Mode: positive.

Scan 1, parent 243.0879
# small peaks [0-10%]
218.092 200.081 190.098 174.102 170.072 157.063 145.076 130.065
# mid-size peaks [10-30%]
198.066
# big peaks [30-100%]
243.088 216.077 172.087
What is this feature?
C12H10N4O2, seen as [M+H]+. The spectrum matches lumichrome, Cc1cc2nc3nc(O)nc(O)c3nc2cc1C (MSI level 2). No standard was run, so an isomer is possible. RT = 295 s.
Peak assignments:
- 130.065 C9H8N+ (C3H3N3O2 lost)
- 145.076 C9H9N2+ (C3H2N2O2 lost)
- 170.072 C10H8N3+ (C2H3NO2 lost)
- 172.087 C10H10N3+ (C2HNO2 lost)
- 198.066 C11H8N3O+ (CH3NO lost)
- 200.081 C11H10N3O+ (HNCO lost)
- 216.077 C11H10N3O2+ (HCN lost)
- 243.088 precursor

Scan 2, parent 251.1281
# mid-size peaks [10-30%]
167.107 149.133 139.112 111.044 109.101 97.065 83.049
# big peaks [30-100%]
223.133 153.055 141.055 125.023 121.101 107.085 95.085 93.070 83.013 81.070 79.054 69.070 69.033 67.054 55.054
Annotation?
Ion formula C14H19O4+; adduct and structure open. Estimated probability 0.98. RT = 357 s.
Peak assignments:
- 55.054 C4H7+ (C10H12O4 lost)
- 67.054 C5H7+ (C9H12O4 lost)
- 69.033 C4H5O+ (C10H14O3 lost)
- 69.070 C5H9+ (C9H10O4 lost)
- 79.054 C6H7+ (C8H12O4 lost)
- 81.070 C6H9+ (C8H10O4 lost)
- 83.013 C4H3O2+ (C10H16O2 lost)
- 83.049 C5H7O+ (C9H12O3 lost)
- 93.070 C7H9+ (C7H10O4 lost)
- 95.085 C7H11+ (C7H8O4 lost)
- 97.065 C6H9O+ (C8H10O3 lost)
- 107.085 C8H11+ (C6H8O4 lost)
- 109.101 C8H13+ (C6H6O4 lost)
- 111.044 C6H7O2+ (C8H12O2 lost)
- 121.101 C9H13+ (C5H6O4 lost)
- 125.023 C6H5O3+ (C8H14O lost)
- 139.112 C9H15O+ (C5H4O3 lost)
- 141.055 C7H9O3+ (C7H10O lost)
- 149.133 C11H17+ (C3H2O4 lost)
- 153.055 C8H9O3+ (C6H10O lost)
- 167.107 C10H15O2+ (C4H4O2 lost)
- 223.133 C13H19O3+ (CO lost)

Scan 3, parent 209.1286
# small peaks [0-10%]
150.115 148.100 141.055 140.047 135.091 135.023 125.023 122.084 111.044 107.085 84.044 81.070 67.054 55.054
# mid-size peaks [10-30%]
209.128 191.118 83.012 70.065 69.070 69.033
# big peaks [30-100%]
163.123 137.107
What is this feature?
Ion formula C11H17N2O2+; adduct and structure open. Estimated probability 1.00. RT = 276 s.
Peak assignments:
- 55.054 C4H7+ (C7H10N2O2 lost)
- 67.054 C5H7+ (C6H10N2O2 lost)
- 69.033 C4H5O+ (C7H12N2O lost)
- 69.070 C5H9+ (C6H8N2O2 lost)
- 70.065 C4H8N+ (C7H9NO2 lost)
- 81.070 C6H9+ (C5H8N2O2 lost)
- 83.012 C4H3O2+ (C7H14N2 lost)
- 84.044 C4H6NO+ (C7H11NO lost)
- 107.085 C8H11+ (C3H6N2O2 lost)
- 111.044 C6H7O2+ (C5H10N2 lost)
- 135.091 C8H11N2+ (C3H6O2 lost)
- 137.107 C8H13N2+ (C3H4O2 lost)
- 163.123 C10H15N2+ (CH2O2 lost)
- 191.118 C11H15N2O+ (H2O lost)
- 209.128 precursor

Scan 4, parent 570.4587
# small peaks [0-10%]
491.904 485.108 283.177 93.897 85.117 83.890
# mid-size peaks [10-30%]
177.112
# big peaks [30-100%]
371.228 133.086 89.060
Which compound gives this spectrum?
Likely formula C29H60O9 ([M+NH4]+, ion C29H64NO9+). Estimated probability 0.94. RT = 522 s.
Chance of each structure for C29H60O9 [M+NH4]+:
- CCCCCCCCCCCC(C)OCCOCCOCCOCCOCCOCCOCCOCCO (0.26)
- CCCCCCCCCCCCCOCCOCCOCCOCCOCCOCCOCCOCCO (0.14)
- CCCCCCCCCCC(CC)OCCOCCOCCOCCOCCOCCOCCOCCO (in silico) (0.04)
- CCCCCCC(CCCCCC)OCCOCCOCCOCCOCCOCCOCCOCCO (in silico) (0.03)
- something else (0.53)
Peak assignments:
- 89.060 C4H9O2+
- 133.086 C6H13O3+
- 177.112 C8H17O4+
- 371.228 C16H35O9+ (C13H29N lost)

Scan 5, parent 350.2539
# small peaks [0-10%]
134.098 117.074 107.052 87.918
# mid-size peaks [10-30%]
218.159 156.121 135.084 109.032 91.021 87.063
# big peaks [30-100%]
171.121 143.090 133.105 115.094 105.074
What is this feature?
Not annotated. RT = 530 s

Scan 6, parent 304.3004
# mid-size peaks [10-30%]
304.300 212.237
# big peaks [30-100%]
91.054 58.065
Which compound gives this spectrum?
[M]+ of C21H38N: Benzododecinium, CCCCCCCCCCCC[N+](C)(C)Cc1ccccc1, or an isomer much like it. Class: Benzene and substituted derivatives. Estimated probability 0.97. RT = 562 s.
Chance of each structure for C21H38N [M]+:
- Benzododecinium, CCCCCCCCCCCC[N+](C)(C)Cc1ccccc1 (0.97)
- something else (0.03)
Peak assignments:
- 58.065 C3H8N+
- 91.054 C7H7+
- 212.237 C14H30N+ (C7H8 lost)
- 304.300 precursor

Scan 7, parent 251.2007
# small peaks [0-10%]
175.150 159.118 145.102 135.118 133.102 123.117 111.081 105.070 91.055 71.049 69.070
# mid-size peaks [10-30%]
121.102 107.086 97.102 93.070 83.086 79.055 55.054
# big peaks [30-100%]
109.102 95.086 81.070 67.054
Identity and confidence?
Ion formula C16H27O2+; adduct and structure open. Class: Fatty Acyls. Estimated probability 1.00. RT = 405 s.
Peak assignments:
- 55.054 C4H7+ (C12H20O2 lost)
- 67.054 C5H7+ (C11H20O2 lost)
- 69.070 C5H9+ (C11H18O2 lost)
- 71.049 C4H7O+ (C12H20O lost)
- 79.055 C6H7+ (C10H20O2 lost)
- 81.070 C6H9+ (C10H18O2 lost)
- 83.086 C6H11+ (C10H16O2 lost)
- 91.055 C7H7+ (C9H20O2 lost)
- 93.070 C7H9+ (C9H18O2 lost)
- 95.086 C7H11+ (C9H16O2 lost)
- 97.102 C7H13+ (C9H14O2 lost)
- 105.070 C8H9+ (C8H18O2 lost)
- 107.086 C8H11+ (C8H16O2 lost)
- 109.102 C8H13+ (C8H14O2 lost)
- 111.081 C7H11O+ (C9H16O lost)
- 121.102 C9H13+ (C7H14O2 lost)
- 123.117 C9H15+ (C7H12O2 lost)
- 135.118 C10H15+ (C6H12O2 lost)

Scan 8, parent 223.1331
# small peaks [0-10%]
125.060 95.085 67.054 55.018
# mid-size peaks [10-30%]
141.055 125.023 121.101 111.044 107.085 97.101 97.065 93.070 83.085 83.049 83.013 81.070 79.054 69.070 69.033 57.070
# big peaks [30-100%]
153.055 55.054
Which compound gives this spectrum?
Ion formula C13H19O3+; adduct and structure open. Estimated probability 1.00. RT = 282 s.
Peak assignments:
- 55.018 C3H3O+ (C10H16O2 lost)
- 55.054 C4H7+ (C9H12O3 lost)
- 57.070 C4H9+ (C9H10O3 lost)
- 67.054 C5H7+ (C8H12O3 lost)
- 69.033 C4H5O+ (C9H14O2 lost)
- 69.070 C5H9+ (C8H10O3 lost)
- 79.054 C6H7+ (C7H12O3 lost)
- 81.070 C6H9+ (C7H10O3 lost)
- 83.013 C4H3O2+ (C9H16O lost)
- 83.049 C5H7O+ (C8H12O2 lost)
- 83.085 C6H11+ (C7H8O3 lost)
- 93.070 C7H9+ (C6H10O3 lost)
- 95.085 C7H11+ (C6H8O3 lost)
- 97.065 C6H9O+ (C7H10O2 lost)
- 97.101 C7H13+ (C6H6O3 lost)
- 107.085 C8H11+ (C5H8O3 lost)
- 111.044 C6H7O2+ (C7H12O lost)
- 121.101 C9H13+ (C4H6O3 lost)
- 125.023 C6H5O3+ (C7H14 lost)
- 125.060 C7H9O2+ (C6H10O lost)
- 141.055 C7H9O3+ (C6H10 lost)
- 153.055 C8H9O3+ (C5H10 lost)

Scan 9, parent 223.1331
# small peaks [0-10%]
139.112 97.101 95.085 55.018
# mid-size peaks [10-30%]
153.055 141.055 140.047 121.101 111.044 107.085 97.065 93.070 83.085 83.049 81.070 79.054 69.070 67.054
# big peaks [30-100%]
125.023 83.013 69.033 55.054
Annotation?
Ion formula C13H19O3+; adduct and structure open. Estimated probability 1.00. RT = 313 s.
Peak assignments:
- 55.018 C3H3O+ (C10H16O2 lost)
- 55.054 C4H7+ (C9H12O3 lost)
- 67.054 C5H7+ (C8H12O3 lost)
- 69.033 C4H5O+ (C9H14O2 lost)
- 69.070 C5H9+ (C8H10O3 lost)
- 79.054 C6H7+ (C7H12O3 lost)
- 81.070 C6H9+ (C7H10O3 lost)
- 83.013 C4H3O2+ (C9H16O lost)
- 83.049 C5H7O+ (C8H12O2 lost)
- 83.085 C6H11+ (C7H8O3 lost)
- 93.070 C7H9+ (C6H10O3 lost)
- 95.085 C7H11+ (C6H8O3 lost)
- 97.065 C6H9O+ (C7H10O2 lost)
- 97.101 C7H13+ (C6H6O3 lost)
- 107.085 C8H11+ (C5H8O3 lost)
- 111.044 C6H7O2+ (C7H12O lost)
- 121.101 C9H13+ (C4H6O3 lost)
- 125.023 C6H5O3+ (C7H14 lost)
- 139.112 C9H15O+ (C4H4O2 lost)
- 140.047 C7H8O3+•
- 141.055 C7H9O3+ (C6H10 lost)
- 153.055 C8H9O3+ (C5H10 lost)

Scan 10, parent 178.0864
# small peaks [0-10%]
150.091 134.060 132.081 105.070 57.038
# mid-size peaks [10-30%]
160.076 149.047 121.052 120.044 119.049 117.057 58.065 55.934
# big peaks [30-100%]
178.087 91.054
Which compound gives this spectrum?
Ion formula C10H12NO2+; adduct and structure open. Estimated probability 0.99. RT = 266 s.
Peak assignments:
- 58.065 C3H8N+ (C7H4O2 lost)
- 91.054 C7H7+ (C3H5NO2 lost)
- 105.070 C8H9+ (C2H3NO2 lost)
- 117.057 C8H7N+•
- 119.049 C8H7O+ (C2H5NO lost)
- 120.044 C7H6NO+ (C3H6O lost)
- 121.052 C7H7NO+•
- 132.081 C9H10N+ (CH2O2 lost)
- 134.060 C8H8NO+ (C2H4O lost)
- 149.047 C8H7NO2+•
- 150.091 C9H12NO+ (CO lost)
- 160.076 C10H10NO+ (H2O lost)
- 178.087 precursor

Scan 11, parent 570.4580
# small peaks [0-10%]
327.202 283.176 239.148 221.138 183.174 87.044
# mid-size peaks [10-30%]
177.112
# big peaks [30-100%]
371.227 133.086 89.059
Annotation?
Likely formula C29H60O9 ([M+NH4]+, ion C29H64NO9+). Class: Organooxygen compounds. Estimated probability 0.95. RT = 577 s.
Chance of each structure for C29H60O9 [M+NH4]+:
- CCCCCCCCCCCC(C)OCCOCCOCCOCCOCCOCCOCCOCCO (0.26)
- CCCCCCCCCCCCCOCCOCCOCCOCCOCCOCCOCCOCCO (0.14)
- CCCCCCCCCCC(CC)OCCOCCOCCOCCOCCOCCOCCOCCO (in silico) (0.04)
- CCCCCCC(CCCCCC)OCCOCCOCCOCCOCCOCCOCCOCCO (in silico) (0.03)
- something else (0.53)
Peak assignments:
- 89.059 C4H9O2+
- 133.086 C6H13O3+
- 177.112 C8H17O4+
- 183.174 C12H23O+
- 283.176 C12H27O7+
- 327.202 C14H31O8+
- 371.227 C16H35O9+ (C13H29N lost)

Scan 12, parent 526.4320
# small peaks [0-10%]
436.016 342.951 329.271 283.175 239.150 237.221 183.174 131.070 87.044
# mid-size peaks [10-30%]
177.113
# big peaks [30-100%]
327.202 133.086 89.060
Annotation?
Likely formula C27H56O8 ([M+NH4]+, ion C27H60NO8+). Class: Organooxygen compounds. Estimated probability 0.98. RT = 561 s.
Chance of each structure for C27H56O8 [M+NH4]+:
- CCCCCCCCCCCCCOCCOCCOCCOCCOCCOCCOCCO (0.19)
- CCCCCCCCCCCC(C)OCCOCCOCCOCCOCCOCCOCCO (in silico) (0.10)
- something else (0.71)
Peak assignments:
- 131.070 C6H11O3+
- 183.174 C12H23O+
- 283.175 C12H27O7+
- 327.202 C14H31O8+ (C13H29N lost)

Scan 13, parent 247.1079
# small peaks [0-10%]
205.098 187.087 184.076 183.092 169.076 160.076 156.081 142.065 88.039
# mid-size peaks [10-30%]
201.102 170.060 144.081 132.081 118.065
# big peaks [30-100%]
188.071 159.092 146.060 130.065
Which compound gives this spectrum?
Putatively N-Acetyltryptophan (C13H14N2O3, [M+H]+): CC(=O)NC(Cc1c[nH]c2ccccc12)C(=O)O. RT = 272 s.
Peak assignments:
- 88.039 C3H6NO2+ (C10H9NO lost)
- 118.065 C8H8N+ (piece *c1c[nH]c2ccccc12)
- 130.065 C9H8N+ indolylmethyl (quinolinium)
- 132.081 C9H10N+ (piece *Cc1c[nH]c2ccccc12)
- 142.065 C10H8N+ (C3H7NO3 lost)
- 144.081 C10H10N+ (C3H5NO3 lost)
- 146.060 C9H8NO+ (C4H7NO2 lost)
- 156.081 C11H10N+ (C2H5NO3 lost)
- 159.092 C10H11N2+ tryptophan immonium
- 160.076 C10H10NO+ (C3H5NO2 lost)
- 169.076 C11H9N2+ (C2H6O3 lost)
- 170.060 C11H8NO+ (C2H7NO2 lost)
- 183.092 C12H11N2+ (CH2O2 + H2O lost)
- 184.076 C12H10NO+ (CH5NO2 lost)
- 187.087 C11H11N2O+ (C2H4O2 lost)
- 188.071 C11H10NO2+ (piece *C(Cc1c[nH]c2ccccc12)C(=O)O)
- 201.102 C12H13N2O+ (CH2O2 lost)

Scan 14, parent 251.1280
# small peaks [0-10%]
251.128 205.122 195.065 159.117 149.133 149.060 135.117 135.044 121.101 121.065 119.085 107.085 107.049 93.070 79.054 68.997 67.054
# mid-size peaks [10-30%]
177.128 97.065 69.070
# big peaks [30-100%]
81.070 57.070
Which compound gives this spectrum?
Likely formula C14H18O4 ([M+H]+, ion C14H19O4+). Estimated probability 0.99. RT = 557 s.
Chance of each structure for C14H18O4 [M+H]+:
- 3,6-ditert-butylfuro[3,2-b]furan-2,5-dione, CC(C)(C)C1=C2OC(=O)C(C(C)(C)C)=C2OC1=O (0.10)
- 1,4-ditert-butylfuro[3,4-c]furan-3,6-dione, CC(C)(C)C1=C2C(=O)OC(C(C)(C)C)=C2C(=O)O1 (0.07)
- C=CC1(C)COC(=O)C12OC(C(C)CC)=CC2=O (0.06)
- something else (0.77)
Peak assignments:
- 57.070 C4H9+ (C10H10O4 lost)
- 68.997 C3HO2+ (C11H18O2 lost)
- 69.070 C5H9+ (C9H10O4 lost)
- 79.054 C6H7+ (C8H12O4 lost)
- 81.070 C6H9+ (C8H10O4 lost)
- 93.070 C7H9+ (C7H10O4 lost)
- 97.065 C6H9O+ (C8H10O3 lost)
- 149.060 C9H9O2+ (C5H10O2 lost)
- 159.117 C12H15+ (C2H4O4 lost)
- 177.128 C12H17O+ (C2H2O3 lost)
- 195.065 C10H11O4+ (C4H8 lost)
- 251.128 precursor

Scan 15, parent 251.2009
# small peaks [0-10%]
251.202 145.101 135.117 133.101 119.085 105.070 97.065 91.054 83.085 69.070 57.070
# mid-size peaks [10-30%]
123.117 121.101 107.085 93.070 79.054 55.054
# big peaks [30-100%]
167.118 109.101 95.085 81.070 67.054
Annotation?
Ion formula C16H27O2+; adduct and structure open. Class: Fatty Acyls. Estimated probability 1.00. RT = 345 s.
Peak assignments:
- 55.054 C4H7+ (C12H20O2 lost)
- 57.070 C4H9+ (C12H18O2 lost)
- 67.054 C5H7+ (C11H20O2 lost)
- 69.070 C5H9+ (C11H18O2 lost)
- 79.054 C6H7+ (C10H20O2 lost)
- 81.070 C6H9+ (C10H18O2 lost)
- 83.085 C6H11+ (C10H16O2 lost)
- 91.054 C7H7+ (C9H20O2 lost)
- 93.070 C7H9+ (C9H18O2 lost)
- 95.085 C7H11+ (C9H16O2 lost)
- 105.070 C8H9+ (C8H18O2 lost)
- 107.085 C8H11+ (C8H16O2 lost)
- 109.101 C8H13+ (C8H14O2 lost)
- 119.085 C9H11+ (C7H16O2 lost)
- 121.101 C9H13+ (C7H14O2 lost)
- 123.117 C9H15+ (C7H12O2 lost)
- 133.101 C10H13+ (C6H14O2 lost)
- 135.117 C10H15+ (C6H12O2 lost)
- 251.202 precursor

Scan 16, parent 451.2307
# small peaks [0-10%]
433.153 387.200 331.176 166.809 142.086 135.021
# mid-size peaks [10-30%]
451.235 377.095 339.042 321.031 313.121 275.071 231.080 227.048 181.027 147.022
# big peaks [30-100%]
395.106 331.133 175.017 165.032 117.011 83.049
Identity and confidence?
No annotation. RT = 485 s

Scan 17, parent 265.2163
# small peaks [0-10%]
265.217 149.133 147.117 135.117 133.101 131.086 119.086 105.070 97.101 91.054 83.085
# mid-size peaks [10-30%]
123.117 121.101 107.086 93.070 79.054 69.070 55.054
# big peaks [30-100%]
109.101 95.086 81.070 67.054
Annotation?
Ion formula C17H29O2+; adduct and structure open. Class: Fatty Acyls. Estimated probability 1.00. RT = 379 s.
Peak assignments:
- 55.054 C4H7+
- 67.054 C5H7+ (C12H22O2 lost)
- 69.070 C5H9+ (C12H20O2 lost)
- 79.054 C6H7+ (C11H22O2 lost)
- 81.070 C6H9+ (C11H20O2 lost)
- 83.085 C6H11+ (C11H18O2 lost)
- 91.054 C7H7+ (C10H22O2 lost)
- 93.070 C7H9+ (C10H20O2 lost)
- 95.086 C7H11+ (C10H18O2 lost)
- 97.101 C7H13+ (C10H16O2 lost)
- 105.070 C8H9+ (C9H20O2 lost)
- 107.086 C8H11+ (C9H18O2 lost)
- 109.101 C8H13+ (C9H16O2 lost)
- 119.086 C9H11+ (C8H18O2 lost)
- 121.101 C9H13+ (C8H16O2 lost)
- 123.117 C9H15+ (C8H14O2 lost)
- 131.086 C10H11+ (C7H18O2 lost)
- 133.101 C10H13+ (C7H16O2 lost)
- 135.117 C10H15+ (C7H14O2 lost)
- 147.117 C11H15+ (C6H14O2 lost)
- 149.133 C11H17+ (C6H12O2 lost)
- 265.217 precursor

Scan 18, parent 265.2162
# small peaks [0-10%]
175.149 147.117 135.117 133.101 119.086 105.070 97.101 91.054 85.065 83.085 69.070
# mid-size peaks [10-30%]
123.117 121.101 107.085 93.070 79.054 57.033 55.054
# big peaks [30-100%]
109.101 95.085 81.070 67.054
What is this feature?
Ion formula C17H29O2+; adduct and structure open. Estimated probability 1.00. RT = 457 s.
Peak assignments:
- 55.054 C4H7+
- 57.033 C3H5O+
- 67.054 C5H7+ (C12H22O2 lost)
- 69.070 C5H9+ (C12H20O2 lost)
- 79.054 C6H7+ (C11H22O2 lost)
- 81.070 C6H9+ (C11H20O2 lost)
- 83.085 C6H11+ (C11H18O2 lost)
- 91.054 C7H7+ (C10H22O2 lost)
- 93.070 C7H9+ (C10H20O2 lost)
- 95.085 C7H11+ (C10H18O2 lost)
- 97.101 C7H13+ (C10H16O2 lost)
- 105.070 C8H9+ (C9H20O2 lost)
- 107.085 C8H11+ (C9H18O2 lost)
- 109.101 C8H13+ (C9H16O2 lost)
- 119.086 C9H11+ (C8H18O2 lost)
- 121.101 C9H13+ (C8H16O2 lost)
- 123.117 C9H15+ (C8H14O2 lost)
- 133.101 C10H13+ (C7H16O2 lost)
- 135.117 C10H15+ (C7H14O2 lost)
- 147.117 C11H15+ (C6H14O2 lost)
- 175.149 C13H19+ (C4H10O2 lost)

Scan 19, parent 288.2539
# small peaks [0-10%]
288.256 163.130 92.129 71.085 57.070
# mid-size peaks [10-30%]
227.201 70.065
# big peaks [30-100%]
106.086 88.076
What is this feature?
Lauryl diethanolamide, C16H33NO3, [M+H]+, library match (level 2). SMILES C(CCCCCCCC)CCC(=O)N(CCO)CCO Chain, branch and double-bond positions are not determined. RT = 520 s.
Peak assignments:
- 57.070 C4H9+
- 70.065 C4H8N+
- 71.085 C5H11+
- 88.076 C4H10NO+
- 106.086 C4H12NO2+ (C12H22O lost)
- 227.201 C14H27O2+ (C2H7NO lost)
- 288.256 precursor

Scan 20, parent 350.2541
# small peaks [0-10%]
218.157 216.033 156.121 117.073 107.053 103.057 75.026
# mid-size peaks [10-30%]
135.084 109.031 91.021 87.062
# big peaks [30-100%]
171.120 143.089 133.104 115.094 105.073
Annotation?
Unassigned. RT = 544 s

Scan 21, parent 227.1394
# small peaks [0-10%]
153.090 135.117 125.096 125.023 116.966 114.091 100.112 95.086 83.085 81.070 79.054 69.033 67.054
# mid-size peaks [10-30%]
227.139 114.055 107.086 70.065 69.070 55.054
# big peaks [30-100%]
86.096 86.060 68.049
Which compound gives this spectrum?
Likely formula C11H18N2O3 ([M+H]+, ion C11H19N2O3+). Class: Carboxylic acids and derivatives. Estimated probability 0.94. RT = 259 s.
Chance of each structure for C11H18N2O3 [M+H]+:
- cyclo(L-Leu-L-4-Hyp), CC(C)CC1NC(=O)C2CC(O)CN2C1=O (0.06)
- CC(C)CC1NC(=O)C2C(O)CCN2C1=O (0.06)
- CCC(C)C1NC(=O)C2CC(O)CN2C1=O (0.05)
- CCC(C)C1NC(=O)C2C(O)CCN2C1=O (0.05)
- something else (0.78)
Peak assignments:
- 55.054 C4H7+ (C7H12N2O3 lost)
- 67.054 C5H7+ (C6H12N2O3 lost)
- 68.049 C4H6N+ (C7H13NO3 lost)
- 69.033 C4H5O+ (C7H14N2O2 lost)
- 69.070 C5H9+ (C6H10N2O3 lost)
- 70.065 C4H8N+ (C7H11NO3 lost)
- 79.054 C6H7+ (C5H12N2O3 lost)
- 81.070 C6H9+ (C5H10N2O3 lost)
- 83.085 C6H11+ (C5H8N2O3 lost)
- 86.060 C4H8NO+ (C7H11NO2 lost)
- 86.096 C5H12N+ (C6H7NO3 lost)
- 95.086 C7H11+ (C4H8N2O3 lost)
- 100.112 C6H14N+ (C5H5NO3 lost)
- 107.086 C8H11+ (C3H8N2O3 lost)
- 114.055 C5H8NO2+ (C6H11NO lost)
- 114.091 C6H12NO+ (C5H7NO2 lost)
- 125.023 C6H5O3+ (C5H14N2 lost)
- 125.096 C8H13O+ (C3H6N2O2 lost)
- 135.117 C10H15+ (CH4N2O3 lost)
- 153.090 C9H13O2+ (C2H6N2O lost)
- 227.139 precursor

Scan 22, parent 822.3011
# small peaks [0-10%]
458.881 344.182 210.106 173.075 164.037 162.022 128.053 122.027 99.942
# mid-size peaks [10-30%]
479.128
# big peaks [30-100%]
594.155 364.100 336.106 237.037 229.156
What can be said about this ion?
No annotation. RT = 224 s

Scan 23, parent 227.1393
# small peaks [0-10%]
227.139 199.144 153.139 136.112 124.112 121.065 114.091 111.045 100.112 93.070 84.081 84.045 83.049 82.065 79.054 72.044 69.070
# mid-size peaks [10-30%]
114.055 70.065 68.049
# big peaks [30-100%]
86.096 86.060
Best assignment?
Formula C11H18N2O3, ion [M+H]+. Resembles cyclo(L-Leu-L-4-Hyp) (CC(C)CC1NC(=O)C2CC(O)CN2C1=O) but not peak for peak; possibly an isomer. RT = 228 s.
Peak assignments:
- 68.049 C4H6N+ (C7H13NO3 lost)
- 86.060 C4H8NO+ (C7H11NO2 lost)
- 86.096 C5H12N+ (C6H7NO3 lost)
- 114.055 C5H8NO2+ (C6H11NO lost)
- 114.091 C6H12NO+ (C5H7NO2 lost)
- 136.112 C9H14N+ (C2H5NO3 lost)
- 153.139 C9H17N2+ (C2H2O3 lost)
- 199.144 C10H19N2O2+ (CO lost)
- 227.139 precursor

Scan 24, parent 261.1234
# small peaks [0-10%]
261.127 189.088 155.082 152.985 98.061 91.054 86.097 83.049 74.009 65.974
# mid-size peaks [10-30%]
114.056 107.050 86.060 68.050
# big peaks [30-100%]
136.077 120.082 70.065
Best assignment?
Likely formula C14H16N2O3 ([M+H]+, ion C14H17N2O3+). Estimated probability 0.94. RT = 295 s.
Chance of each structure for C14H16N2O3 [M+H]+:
- cyclo(Phe-4-Hyp), O=C1C(Cc2ccccc2)N=C(O)C2CC(O)CN12 (0.30)
- cyclo(tyrosyl-prolyl), O=C1NC(Cc2ccc(O)cc2)C(=O)N2CCCC12 (0.27)
- cyclo(-L-Phe-D-6-Hyp), O=C1C(Cc2ccccc2)N=C(O)C2(O)CCCN12 (0.09)
- O=C1NC(Cc2ccccc2)C(=O)N2CCC(O)C12 (0.03)
- something else (0.31)
Peak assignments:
- 68.050 C4H6N+ (C10H11NO3 lost)
- 70.065 C4H8N+ (C10H9NO3 lost)
- 83.049 C5H7O+ (C9H10N2O2 lost)
- 86.060 C4H8NO+ (C10H9NO2 lost)
- 86.097 C5H12N+ (C9H5NO3 lost)
- 91.054 C7H7+ (C7H10N2O3 lost)
- 98.061 C5H8NO+ (C9H9NO2 lost)
- 107.050 C7H7O+ (C7H10N2O2 lost)
- 114.056 C5H8NO2+ (C9H9NO lost)
- 120.082 C8H10N+ (C6H7NO3 lost)
- 136.077 C8H10NO+ (C6H7NO2 lost)
- 155.082 C7H11N2O2+ (C7H6O lost)

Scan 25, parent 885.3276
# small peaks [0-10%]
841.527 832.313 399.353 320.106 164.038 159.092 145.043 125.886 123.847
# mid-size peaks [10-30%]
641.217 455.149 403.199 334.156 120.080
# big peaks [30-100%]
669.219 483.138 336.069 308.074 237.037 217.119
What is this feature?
Not annotated. RT = 304 s

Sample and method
Source: Amycolatopsis japonicum
Acquired on: Orbitrap ID-X
Preparation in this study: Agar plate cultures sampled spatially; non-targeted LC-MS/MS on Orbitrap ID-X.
Setting: agar plate
Project: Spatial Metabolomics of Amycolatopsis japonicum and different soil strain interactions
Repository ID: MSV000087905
